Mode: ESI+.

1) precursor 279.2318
279.2320 613 precursor
261.2213 240 C18H29O+ loss of H2O
153.1273 490 C10H17O+ loss of C8H14O
149.1325 160 C11H17+ loss of C7H14O2
141.1273 151 C9H17O+ loss of C9H14O
135.1167 447 C10H15+ loss of C8H16O2
123.1167 228 C9H15+ loss of C9H16O2
121.1011 528 C9H13+ loss of C9H18O2
109.1011 548 C8H13+ loss of C10H18O2
107.0855 483 C8H11+ loss of C10H20O2
97.0648 149 C6H9O+ loss of C12H22O
95.0855 878 C7H11+ loss of C11H20O2
93.0699 543 C7H9+ loss of C11H22O2
83.0856 370 C6H11+ loss of C12H20O2
81.0700 999 C6H9+ loss of C12H22O2
79.0544 260 C6H7+
71.0858 262 C5H11+
69.0702 678 C5H9+
67.0546 672 C5H7+
57.0704 282 C4H9+
55.0547 207 C4H7+
55.0184 243 C3H3O+
What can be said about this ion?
The ion is C18H31O2+. Observed at 8.2 min.

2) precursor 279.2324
279.2283 314
261.2211 100 C18H29O+ loss of H2O
173.1319 60
149.1321 80 C11H17+ loss of C7H14O2
147.1167 60 C11H15+ loss of C7H16O2
137.1325 87 C10H17+ loss of C8H14O2
135.1166 135 C10H15+ loss of C8H16O2
133.1010 68 C10H13+ loss of C8H18O2
123.1167 284 C9H15+ loss of C9H16O2
121.1011 154 C9H13+ loss of C9H18O2
109.1012 761 C8H13+ loss of C10H18O2
107.0855 111 C8H11+ loss of C10H20O2
97.1012 90 C7H13+ loss of C11H18O2
95.0855 999 C7H11+ loss of C11H20O2
93.0699 139 C7H9+ loss of C11H22O2
83.0856 125 C6H11+ loss of C12H20O2
81.0700 893 C6H9+ loss of C12H22O2
79.0545 84 C6H7+
69.0701 152 C5H9+
67.0546 725 C5H7+
57.0704 70 C4H9+
55.0548 102 C4H7+
Annotation?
The ion is C18H31O2+. Observed at 7.6 min.

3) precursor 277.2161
277.2161 999 precursor
179.1430 265 C12H19O+ loss of C6H10O
161.1323 148 C12H17+ loss of C6H12O2
149.1324 222 C11H17+ loss of C7H12O2
147.1167 139 C11H15+ loss of C7H14O2
137.0597 662 C8H9O2+ loss of C10H20
135.1167 708 C10H15+ loss of C8H14O2
133.1011 190 C10H13+ loss of C8H16O2
121.1011 571 C9H13+ loss of C9H16O2
119.0855 165 C9H11+ loss of C9H18O2
109.1012 166 C8H13+ loss of C10H16O2
107.0855 621 C8H11+ loss of C10H18O2
105.0698 181 C8H9+ loss of C10H20O2
99.0804 161 C6H11O+ loss of C12H18O
95.0855 404 C7H11+ loss of C11H18O2
93.0699 816 C7H9+ loss of C11H20O2
91.0542 167 C7H7+ loss of C11H22O2
81.0700 576 C6H9+ loss of C12H20O2
79.0544 389 C6H7+ loss of C12H22O2
71.0858 264 C5H11+
69.0702 143 C5H9+
67.0546 295 C5H7+
Best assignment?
The ion is C18H29O2+. Observed at 7.8 min.

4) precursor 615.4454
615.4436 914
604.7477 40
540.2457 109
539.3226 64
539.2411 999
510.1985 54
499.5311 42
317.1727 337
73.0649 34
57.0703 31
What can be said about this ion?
No confident match or formula. Observed at 8.2 min.

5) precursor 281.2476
263.2361 319 C18H31O+ loss of H2O
245.2260 720 C18H29+ loss of 2 H2O
221.2262 344 C16H29+ loss of C2H4O2
161.1326 274
149.1325 249 C11H17+ loss of C7H16O2
147.1165 321 C11H15+ loss of C7H18O2
135.1167 298 C10H15+ loss of C8H18O2
133.1013 336 C10H13+ loss of C8H20O2
123.1166 287 C9H15+ loss of C9H18O2
121.1011 290 C9H13+ loss of C9H20O2
119.0852 249 C9H11+ loss of C9H22O2
111.1167 242 C8H15+ loss of C10H18O2
109.1012 664 C8H13+ loss of C10H20O2
97.1012 804 C7H13+ loss of C11H20O2
95.0855 994 C7H11+ loss of C11H22O2
93.0698 282 C7H9+ loss of C11H24O2
83.0856 690 C6H11+ loss of C12H22O2
81.0700 999 C6H9+
69.0702 658 C5H9+
67.0544 391 C5H7+
57.0703 489 C4H9+
55.0547 417 C4H7+
Best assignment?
The ion is C18H33O2+. Class: Fatty Acyls. Observed at 8.0 min.

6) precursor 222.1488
222.1489 875 precursor
166.0863 999 C9H12NO2+ loss of C4H8
163.1114 329 C11H15O+ loss of C2H5NO
138.0913 104 C8H12NO+ loss of C5H8O
125.0598 163 C7H9O2+ loss of C6H11N
107.0863 52 C8H11+ loss of C5H9NO2
Identity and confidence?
The ion is C13H20NO2+. Observed at 10.0 min.

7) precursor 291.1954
291.1955 52 precursor
245.1899 48 C17H25O+ loss of CH2O2
217.1952 47 C16H25+ loss of C2H2O3
175.1118 46 C12H15O+ loss of C6H12O2
161.1324 44 C12H17+ loss of C6H10O3
161.0961 56 C11H13O+ loss of C7H14O2
149.1325 42 C11H17+ loss of C7H10O3
149.0961 32
147.1168 58 C11H15+ loss of C7H12O3
137.0597 999 C8H9O2+ loss of C10H18O
135.1168 42 C10H15+ loss of C8H12O3
125.0598 39
111.0440 122 C6H7O2+ loss of C12H20O
109.1012 34
109.0648 62 C7H9O+ loss of C11H18O2
107.0855 39
95.0855 77 C7H11+ loss of C11H16O3
93.0700 35
83.0857 37
81.0700 136 C6H9+
67.0545 36
55.0547 32
What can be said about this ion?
The ion is C18H27O3+. Observed at 7.8 min.

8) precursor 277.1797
277.1805 54 precursor
231.1743 55 C16H23O+ loss of CH2O2
203.1798 57 C15H23+ loss of C2H2O3
175.1119 44 C12H15O+ loss of C5H10O2
161.1323 35
161.0963 61 C11H13O+ loss of C6H12O2
149.0961 34
147.1169 62 C11H15+ loss of C6H10O3
137.0597 999 C8H9O2+ loss of C9H16O
135.1168 70 C10H15+ loss of C7H10O3
133.1010 50 C10H13+ loss of C7H12O3
121.1012 70 C9H13+ loss of C8H12O3
119.0853 34
111.0441 122 C6H7O2+ loss of C11H18O
109.0648 60 C7H9O+ loss of C10H16O2
107.0855 62 C8H11+ loss of C9H14O3
95.0855 73 C7H11+ loss of C10H14O3
93.0699 71 C7H9+ loss of C10H16O3
81.0701 169 C6H9+ loss of C11H16O3
79.0544 45 C6H7+ loss of C11H18O3
69.0702 39
67.0546 54 C5H7+
Which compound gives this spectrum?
The ion is C17H25O3+. Observed at 8.0 min.

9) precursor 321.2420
321.2409 631 precursor
277.1805 78 C17H25O3+ loss of C3H8
275.2005 217 C18H27O2+ loss of C2H6O
177.1272 92 C12H17O+ loss of C8H16O2
165.1271 118 C11H17O+ loss of C9H16O2
163.1119 149 C11H15O+ loss of C9H18O2
151.1117 324 C10H15O+ loss of C10H18O2
147.1165 90 C11H15+ loss of C9H18O3
137.0597 999 C8H9O2+ loss of C12H24O
135.1165 96 C10H15+ loss of C10H18O3
133.1014 106 C10H13+ loss of C10H20O3
121.1011 105 C9H13+
119.0854 87 C9H11+
111.0439 142 C6H7O2+
109.1013 85 C8H13+
107.0855 86 C8H11+
105.0700 75 C8H9+
95.0854 202 C7H11+
95.0491 152 C6H7O+
93.0699 86 C7H9+
81.0700 231 C6H9+
67.0546 92 C5H7+
Identity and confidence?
The ion is C20H33O3+. Observed at 7.7 min.

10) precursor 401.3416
401.3418 999 precursor
383.3304 116 C27H43O+ loss of H2O
365.3190 65
346.1060 46
291.2660 42
175.1114 86 C12H15O+
161.1325 53 C12H17+
149.0970 42 C10H13O+
147.1164 57 C11H15+
147.0388 43
145.1012 84 C11H13+
135.1173 39 C10H15+
133.1009 40 C10H13+
121.1012 44 C9H13+
119.0851 44 C9H11+
109.1011 95 C8H13+
107.0856 74 C8H11+
95.0857 172 C7H11+
93.0700 51 C7H9+
81.0701 144 C6H9+
69.0701 40 C5H9+
67.0545 44 C5H7+
What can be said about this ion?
The ion is C27H45O2+. Observed at 8.9 min.

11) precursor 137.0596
137.0598 302 precursor
109.0649 240 C7H9O+ loss of CO
95.0856 48
81.0701 999 C6H9+ loss of C2O2
79.0545 250 C6H7+ loss of C2H2O2
67.0547 31
55.0184 505 C3H3O+ loss of C5H6O
Best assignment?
The ion is C8H9O2+. Observed at 7.5 min.

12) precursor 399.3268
399.3257 999 precursor
381.3150 106 C27H41O+ loss of H2O
263.2371 153 C18H31O+ loss of C9H12O
185.0082 96
175.1116 84 C12H15O+
163.1483 75 C12H19+
163.1117 56 C11H15O+
161.0962 120 C11H13O+
157.0135 64
149.1325 95 C11H17+
139.0028 92
135.1168 173 C10H15+
121.1011 91 C9H13+
109.1013 135 C8H13+
107.0855 90 C8H11+
97.0648 59 C6H9O+
95.0856 178 C7H11+
93.0699 65 C7H9+
85.0649 59 C5H9O+
81.0701 208 C6H9+
69.0703 87 C5H9+
57.0704 57 C4H9+
What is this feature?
The ion is C27H43O2+. Class: Steroids and steroid derivatives. Observed at 7.9 min.
Possible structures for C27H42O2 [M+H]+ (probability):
CC(C)C(O)CCC(C)C1CCC2C3C=CC4=CC(=O)CCC4(C)C3CCC12C 10%
CC(CCCC(C)(C)O)C1CCC2C3C=CC4=CC(O)=CCC4(C)C3CCC12C 5%
none of these 85%

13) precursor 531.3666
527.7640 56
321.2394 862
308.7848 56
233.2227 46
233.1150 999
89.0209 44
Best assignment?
Unassigned. Observed at 8.3 min.

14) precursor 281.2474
147.1169 114 C11H15+ loss of C7H18O2
141.1273 303 C9H17O+ loss of C9H16O
135.1166 109 C10H15+ loss of C8H18O2
133.1010 181 C10H13+ loss of C8H20O2
123.1167 286 C9H15+ loss of C9H18O2
121.1011 139 C9H13+ loss of C9H20O2
119.0855 142 C9H11+ loss of C9H22O2
111.1168 112 C8H15+ loss of C10H18O2
109.1012 325 C8H13+ loss of C10H20O2
107.0855 256 C8H11+ loss of C10H22O2
97.1012 391 C7H13+ loss of C11H20O2
95.0855 583 C7H11+ loss of C11H22O2
93.0699 143 C7H9+ loss of C11H24O2
85.1013 191 C6H13+ loss of C12H20O2
83.0856 454 C6H11+ loss of C12H22O2
81.0700 864 C6H9+
79.0544 167 C6H7+
71.0858 930 C5H11+
69.0702 595 C5H9+
67.0546 503 C5H7+
57.0703 999 C4H9+
55.0547 300 C4H7+
What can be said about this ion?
The ion is C18H33O2+. Observed at 8.4 min.
Possible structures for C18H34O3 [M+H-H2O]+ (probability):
10-Oxooctadecanoic acid, CCCCCCCCC(=O)CCCCCCCCC(=O)O 30%
FA 18:1+1O, CCCCCCCCC1OC1CCCCCCCC(=O)O 3%
none of these 67%

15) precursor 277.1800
277.1802 53 precursor
231.1745 53 C16H23O+ loss of CH2O2
203.1795 46 C15H23+ loss of C2H2O3
175.1118 41 C12H15O+ loss of C5H10O2
161.0961 54 C11H13O+ loss of C6H12O2
149.0962 32
147.1168 43 C11H15+ loss of C6H10O3
137.0598 999 C8H9O2+ loss of C9H16O
135.1168 40 C10H15+ loss of C7H10O3
125.0598 33
121.1012 38
111.0441 128 C6H7O2+ loss of C11H18O
109.0649 66 C7H9O+ loss of C10H16O2
107.0855 30
95.0856 39
81.0701 132 C6H9+ loss of C11H16O3
What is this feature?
The ion is C17H25O3+. Observed at 7.5 min.

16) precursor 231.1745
231.1744 999 precursor
213.1638 199 C16H21+ loss of H2O
203.1796 106 C15H23+ loss of CO
189.1274 91 C13H17O+ loss of C3H6
175.1118 283 C12H15O+ loss of C4H8
171.1168 74 C13H15+ loss of C3H8O
163.1117 74 C11H15O+ loss of C5H8
161.1323 53 C12H17+ loss of C4H6O
161.0962 445 C11H13O+ loss of C5H10
157.1013 87 C12H13+ loss of C4H10O
147.1169 120 C11H15+ loss of C5H8O
143.0855 50 C11H11+ loss of C5H12O
135.0804 99 C9H11O+ loss of C7H12
133.1012 93 C10H13+ loss of C6H10O
123.0804 65 C8H11O+ loss of C8H12
121.1013 111 C9H13+ loss of C7H10O
119.0856 61 C9H11+ loss of C7H12O
107.0856 64 C8H11+ loss of C8H12O
105.0698 52 C8H9+ loss of C8H14O
95.0856 57 C7H11+ loss of C9H12O
83.0492 64 C5H7O+ loss of C11H16
69.0703 54 C5H9+ loss of C11H14O
Which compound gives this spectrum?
The ion is C16H23O+. Observed at 7.5 min.

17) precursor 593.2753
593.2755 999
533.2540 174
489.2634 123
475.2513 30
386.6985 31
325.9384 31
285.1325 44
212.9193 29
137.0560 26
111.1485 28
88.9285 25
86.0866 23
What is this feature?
No confident match or formula. Observed at 8.5 min.

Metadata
Source given for the study: environmental samples
Acquired on: Q Exactive
Preparation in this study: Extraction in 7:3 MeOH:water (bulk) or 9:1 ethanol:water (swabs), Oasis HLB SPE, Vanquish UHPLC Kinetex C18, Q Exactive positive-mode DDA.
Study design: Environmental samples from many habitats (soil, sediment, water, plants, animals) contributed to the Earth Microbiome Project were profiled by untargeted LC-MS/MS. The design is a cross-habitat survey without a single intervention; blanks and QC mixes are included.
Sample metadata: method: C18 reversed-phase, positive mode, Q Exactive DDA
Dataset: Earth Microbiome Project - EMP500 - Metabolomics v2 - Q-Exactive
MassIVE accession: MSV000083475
